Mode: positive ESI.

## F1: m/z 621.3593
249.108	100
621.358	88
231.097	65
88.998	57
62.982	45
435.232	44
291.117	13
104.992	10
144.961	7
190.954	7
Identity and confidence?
Unknown. RT 9.3 min.

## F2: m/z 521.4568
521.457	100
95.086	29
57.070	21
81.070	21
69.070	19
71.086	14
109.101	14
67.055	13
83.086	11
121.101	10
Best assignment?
The ion is C33H61O4+. (p = 0.99). RT 9.3 min.
Peak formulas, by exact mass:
521.457 C33H61O4+ (precursor)
121.101 C9H13+
109.101 C8H13+
95.086 C7H11+
83.086 C6H11+
81.070 C6H9+
71.086 C5H11+
69.070 C5H9+
67.055 C5H7+
57.070 C4H9+

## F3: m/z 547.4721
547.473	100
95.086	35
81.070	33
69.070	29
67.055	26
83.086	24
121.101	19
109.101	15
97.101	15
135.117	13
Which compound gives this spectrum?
Likely formula C35H64O5 ([M+H-H2O]+, ion C35H63O4+). Likely class: Glycerolipids. (p = 0.95). RT 9.4 min.
Peak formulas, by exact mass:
547.473 C35H63O4+ (precursor)
135.117 C10H15+
121.101 C9H13+
109.101 C8H13+
97.101 C7H13+
95.086 C7H11+
83.086 C6H11+
81.070 C6H9+
69.070 C5H9+
67.055 C5H7+

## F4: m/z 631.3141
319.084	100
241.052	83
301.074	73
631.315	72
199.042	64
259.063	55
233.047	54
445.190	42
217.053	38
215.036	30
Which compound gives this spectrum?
No annotation. RT 9.4 min.

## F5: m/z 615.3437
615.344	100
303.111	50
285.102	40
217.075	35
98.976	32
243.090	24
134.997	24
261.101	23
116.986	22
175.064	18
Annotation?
Unknown. RT 9.4 min.

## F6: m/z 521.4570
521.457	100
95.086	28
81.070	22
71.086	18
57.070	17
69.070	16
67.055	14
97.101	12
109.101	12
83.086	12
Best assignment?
The ion is C33H61O4+. (p = 0.99). RT 9.4 min.
Peak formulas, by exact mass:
521.457 C33H61O4+ (precursor)
109.101 C8H13+
97.101 C7H13+
95.086 C7H11+
83.086 C6H11+
81.070 C6H9+
71.086 C5H11+
69.070 C5H9+
67.055 C5H7+
57.070 C4H9+

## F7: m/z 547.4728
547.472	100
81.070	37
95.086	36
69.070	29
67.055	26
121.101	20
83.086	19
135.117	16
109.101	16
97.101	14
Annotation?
Likely formula C35H64O5 ([M+H-H2O]+, ion C35H63O4+). (p = 0.95). RT 9.4 min.
Peak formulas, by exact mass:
547.472 C35H63O4+ (precursor)
135.117 C10H15+
121.101 C9H13+
109.101 C8H13+
97.101 C7H13+
95.086 C7H11+
83.086 C6H11+
81.070 C6H9+
69.070 C5H9+
67.055 C5H7+

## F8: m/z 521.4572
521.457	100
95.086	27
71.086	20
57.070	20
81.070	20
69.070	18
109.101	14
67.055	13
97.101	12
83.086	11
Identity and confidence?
The ion is C33H61O4+. (p = 0.99). RT 9.5 min.
Peak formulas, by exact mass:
521.457 C33H61O4+ (precursor)
109.101 C8H13+
97.101 C7H13+
95.086 C7H11+
83.086 C6H11+
81.070 C6H9+
71.086 C5H11+
69.070 C5H9+
67.055 C5H7+
57.070 C4H9+

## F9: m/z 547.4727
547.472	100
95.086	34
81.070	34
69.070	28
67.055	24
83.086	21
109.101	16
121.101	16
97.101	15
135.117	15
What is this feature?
Likely formula C35H64O5 ([M+H-H2O]+, ion C35H63O4+). (p = 0.95). RT 9.5 min.
Peak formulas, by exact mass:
547.472 C35H63O4+ (precursor)
135.117 C10H15+
121.101 C9H13+
109.101 C8H13+
97.101 C7H13+
95.086 C7H11+
83.086 C6H11+
81.070 C6H9+
69.070 C5H9+
67.055 C5H7+

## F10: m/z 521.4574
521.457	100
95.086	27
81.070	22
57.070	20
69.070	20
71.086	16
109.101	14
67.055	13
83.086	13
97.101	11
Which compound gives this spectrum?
Likely formula C33H62O5 ([M+H-H2O]+, ion C33H61O4+). (p = 0.93). RT 9.5 min.
Peak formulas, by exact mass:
521.457 C33H61O4+ (precursor)
109.101 C8H13+
97.101 C7H13+
95.086 C7H11+
83.086 C6H11+
81.070 C6H9+
71.086 C5H11+
69.070 C5H9+
67.055 C5H7+
57.070 C4H9+

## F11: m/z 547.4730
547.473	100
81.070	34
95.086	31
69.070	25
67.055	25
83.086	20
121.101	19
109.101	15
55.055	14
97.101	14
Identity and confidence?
Likely formula C35H64O5 ([M+H-H2O]+, ion C35H63O4+). (p = 0.95). RT 9.5 min.
Peak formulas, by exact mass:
547.473 C35H63O4+ (precursor)
121.101 C9H13+
109.101 C8H13+
97.101 C7H13+
95.086 C7H11+
83.086 C6H11+
81.070 C6H9+
69.070 C5H9+
67.055 C5H7+
55.055 C4H7+

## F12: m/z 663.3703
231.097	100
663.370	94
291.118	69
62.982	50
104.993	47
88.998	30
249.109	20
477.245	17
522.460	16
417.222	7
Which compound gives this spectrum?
No annotation. RT 9.6 min.

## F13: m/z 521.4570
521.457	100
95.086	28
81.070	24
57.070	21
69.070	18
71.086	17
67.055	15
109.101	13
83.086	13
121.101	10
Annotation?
The ion is C33H61O4+. (p = 0.99). RT 9.6 min.
Peak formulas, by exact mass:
521.457 C33H61O4+ (precursor)
121.101 C9H13+
109.101 C8H13+
95.086 C7H11+
83.086 C6H11+
81.070 C6H9+
71.086 C5H11+
69.070 C5H9+
67.055 C5H7+
57.070 C4H9+

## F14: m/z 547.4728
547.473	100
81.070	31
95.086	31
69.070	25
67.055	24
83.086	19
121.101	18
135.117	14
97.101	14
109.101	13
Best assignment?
Likely formula C35H64O5 ([M+H-H2O]+, ion C35H63O4+). (p = 0.95). RT 9.6 min.
Peak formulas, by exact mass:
547.473 C35H63O4+ (precursor)
135.117 C10H15+
121.101 C9H13+
109.101 C8H13+
97.101 C7H13+
95.086 C7H11+
83.086 C6H11+
81.070 C6H9+
69.070 C5H9+
67.055 C5H7+

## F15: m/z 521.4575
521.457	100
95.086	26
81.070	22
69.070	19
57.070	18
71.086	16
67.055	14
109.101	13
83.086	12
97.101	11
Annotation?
The ion is C33H61O4+. (p = 0.99). RT 9.6 min.
Peak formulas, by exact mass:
521.457 C33H61O4+ (precursor)
109.101 C8H13+
97.101 C7H13+
95.086 C7H11+
83.086 C6H11+
81.070 C6H9+
71.086 C5H11+
69.070 C5H9+
67.055 C5H7+
57.070 C4H9+

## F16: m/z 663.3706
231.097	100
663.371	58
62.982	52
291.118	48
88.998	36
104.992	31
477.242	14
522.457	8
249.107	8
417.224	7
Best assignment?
No confident match or formula. RT 9.7 min.

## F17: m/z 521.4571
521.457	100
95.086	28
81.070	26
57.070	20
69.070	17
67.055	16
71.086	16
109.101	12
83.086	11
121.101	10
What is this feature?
The ion is C33H61O4+. (p = 0.99). RT 9.7 min.
Peak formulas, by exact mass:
521.457 C33H61O4+ (precursor)
121.101 C9H13+
109.101 C8H13+
95.086 C7H11+
83.086 C6H11+
81.070 C6H9+
71.086 C5H11+
69.070 C5H9+
67.055 C5H7+
57.070 C4H9+

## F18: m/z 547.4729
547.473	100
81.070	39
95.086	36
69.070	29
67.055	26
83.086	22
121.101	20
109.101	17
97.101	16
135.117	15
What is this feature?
Likely formula C35H64O5 ([M+H-H2O]+, ion C35H63O4+). Likely class: Glycerolipids. (p = 0.95). RT 9.7 min.
Peak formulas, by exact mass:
547.473 C35H63O4+ (precursor)
135.117 C10H15+
121.101 C9H13+
109.101 C8H13+
97.101 C7H13+
95.086 C7H11+
83.086 C6H11+
81.070 C6H9+
69.070 C5H9+
67.055 C5H7+

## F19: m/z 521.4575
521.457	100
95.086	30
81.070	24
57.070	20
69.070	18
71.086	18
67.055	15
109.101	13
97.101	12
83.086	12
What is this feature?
The ion is C33H61O4+. (p = 0.99). RT 9.7 min.
Peak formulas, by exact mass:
521.457 C33H61O4+ (precursor)
109.101 C8H13+
97.101 C7H13+
95.086 C7H11+
83.086 C6H11+
81.070 C6H9+
71.086 C5H11+
69.070 C5H9+
67.055 C5H7+
57.070 C4H9+

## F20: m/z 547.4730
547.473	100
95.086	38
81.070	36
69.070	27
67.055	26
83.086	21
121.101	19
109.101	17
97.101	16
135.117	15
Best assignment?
Likely formula C35H64O5 ([M+H-H2O]+, ion C35H63O4+). Likely class: Glycerolipids. (p = 0.95). RT 9.8 min.
Peak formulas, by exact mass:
547.473 C35H63O4+ (precursor)
135.117 C10H15+
121.101 C9H13+
109.101 C8H13+
97.101 C7H13+
95.086 C7H11+
83.086 C6H11+
81.070 C6H9+
69.070 C5H9+
67.055 C5H7+

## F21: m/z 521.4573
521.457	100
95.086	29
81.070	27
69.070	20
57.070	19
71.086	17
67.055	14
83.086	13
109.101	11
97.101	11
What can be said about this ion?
The ion is C33H61O4+. (p = 0.99). RT 9.8 min.
Peak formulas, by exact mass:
521.457 C33H61O4+ (precursor)
109.101 C8H13+
97.101 C7H13+
95.086 C7H11+
83.086 C6H11+
81.070 C6H9+
71.086 C5H11+
69.070 C5H9+
67.055 C5H7+
57.070 C4H9+

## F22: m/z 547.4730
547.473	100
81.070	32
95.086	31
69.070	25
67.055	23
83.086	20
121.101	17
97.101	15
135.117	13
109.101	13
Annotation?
Likely formula C35H64O5 ([M+H-H2O]+, ion C35H63O4+). (p = 0.95). RT 9.8 min.
Peak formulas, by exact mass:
547.473 C35H63O4+ (precursor)
135.117 C10H15+
121.101 C9H13+
109.101 C8H13+
97.101 C7H13+
95.086 C7H11+
83.086 C6H11+
81.070 C6H9+
69.070 C5H9+
67.055 C5H7+

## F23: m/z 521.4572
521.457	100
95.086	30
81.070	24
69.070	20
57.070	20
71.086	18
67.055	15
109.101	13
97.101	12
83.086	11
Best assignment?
The ion is C33H61O4+. (p = 0.99). RT 9.8 min.
Peak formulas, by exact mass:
521.457 C33H61O4+ (precursor)
109.101 C8H13+
97.101 C7H13+
95.086 C7H11+
83.086 C6H11+
81.070 C6H9+
71.086 C5H11+
69.070 C5H9+
67.055 C5H7+
57.070 C4H9+

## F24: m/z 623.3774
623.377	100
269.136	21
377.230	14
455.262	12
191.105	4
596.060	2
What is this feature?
Likely formula C32H56O10 ([M+Na]+, ion C32H56NaO10+). (p = 0.98). RT 9.9 min.
Peak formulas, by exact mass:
623.377 C32H56NaO10+ (precursor)
455.262 C22H40NaO8+ (loss of C10H16O2)
377.230 C20H34NaO5+
269.136 C12H22NaO5+
191.105 C10H16NaO2+

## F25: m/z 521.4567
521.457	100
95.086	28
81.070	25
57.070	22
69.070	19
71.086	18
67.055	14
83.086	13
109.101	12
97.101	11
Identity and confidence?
The ion is C33H61O4+. (p = 0.99). RT 9.9 min.
Peak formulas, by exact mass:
521.457 C33H61O4+ (precursor)
109.101 C8H13+
97.101 C7H13+
95.086 C7H11+
83.086 C6H11+
81.070 C6H9+
71.086 C5H11+
69.070 C5H9+
67.055 C5H7+
57.070 C4H9+

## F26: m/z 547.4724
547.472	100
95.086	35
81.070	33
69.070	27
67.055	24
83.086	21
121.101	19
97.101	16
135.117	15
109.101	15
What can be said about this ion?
Likely formula C35H64O5 ([M+H-H2O]+, ion C35H63O4+). Likely class: Glycerolipids. (p = 0.95). RT 9.9 min.
Peak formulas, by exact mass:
547.472 C35H63O4+ (precursor)
135.117 C10H15+
121.101 C9H13+
109.101 C8H13+
97.101 C7H13+
95.086 C7H11+
83.086 C6H11+
81.070 C6H9+
69.070 C5H9+
67.055 C5H7+

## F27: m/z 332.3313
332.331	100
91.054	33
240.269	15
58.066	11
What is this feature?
[M]+ of C23H42N: Benzyl-dimethyl-tetradecylammonium, CCCCCCCCCCCCCC[N+](C)(C)Cc1ccccc1, or an isomer much like it. (p = 0.97). RT 9.9 min.
Peak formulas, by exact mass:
332.331 C23H42N+ (precursor)
240.269 C16H34N+ (loss of C7H8)
91.054 C7H7+
58.066 C3H8N+
Possible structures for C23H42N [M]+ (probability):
Benzyl-dimethyl-tetradecylammonium, CCCCCCCCCCCCCC[N+](C)(C)Cc1ccccc1, p=97%
not listed, p=3%

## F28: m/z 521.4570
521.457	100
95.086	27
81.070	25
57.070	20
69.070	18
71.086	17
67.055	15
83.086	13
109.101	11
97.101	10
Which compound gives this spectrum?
The ion is C33H61O4+. Likely class: Glycerolipids. (p = 0.99). RT 10.0 min.
Peak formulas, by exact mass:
521.457 C33H61O4+ (precursor)
109.101 C8H13+
97.101 C7H13+
95.086 C7H11+
83.086 C6H11+
81.070 C6H9+
71.086 C5H11+
69.070 C5H9+
67.055 C5H7+
57.070 C4H9+

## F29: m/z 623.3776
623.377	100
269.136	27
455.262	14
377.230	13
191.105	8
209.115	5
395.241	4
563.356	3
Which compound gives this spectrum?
Likely formula C32H56O10 ([M+Na]+, ion C32H56NaO10+). (p = 0.99). RT 10.0 min.
Peak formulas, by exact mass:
623.377 C32H56NaO10+ (precursor)
563.356 C30H52NaO8+ (loss of C2H4O2)
455.262 C22H40NaO8+ (loss of C10H16O2)
395.241 C20H36NaO6+
377.230 C20H34NaO5+
269.136 C12H22NaO5+
209.115 C10H18NaO3+
191.105 C10H16NaO2+

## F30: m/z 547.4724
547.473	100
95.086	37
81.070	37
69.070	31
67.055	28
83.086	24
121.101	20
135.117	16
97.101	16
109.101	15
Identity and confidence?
Likely formula C35H64O5 ([M+H-H2O]+, ion C35H63O4+). Likely class: Glycerolipids. (p = 0.95). RT 10.0 min.
Peak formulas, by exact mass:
547.473 C35H63O4+ (precursor)
135.117 C10H15+
121.101 C9H13+
109.101 C8H13+
97.101 C7H13+
95.086 C7H11+
83.086 C6H11+
81.070 C6H9+
69.070 C5H9+
67.055 C5H7+

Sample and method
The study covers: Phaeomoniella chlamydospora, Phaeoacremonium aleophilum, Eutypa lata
Mass spectrometer: Q Exactive
Study design: Non-targeted metabolomics of extracts from cultures of grapevine trunk disease fungi, aimed at detecting siderophores. Runs include culture extracts, blanks and pooled QC samples.
Sample: material: fungal culture extract
Study: Fungal Siderophores
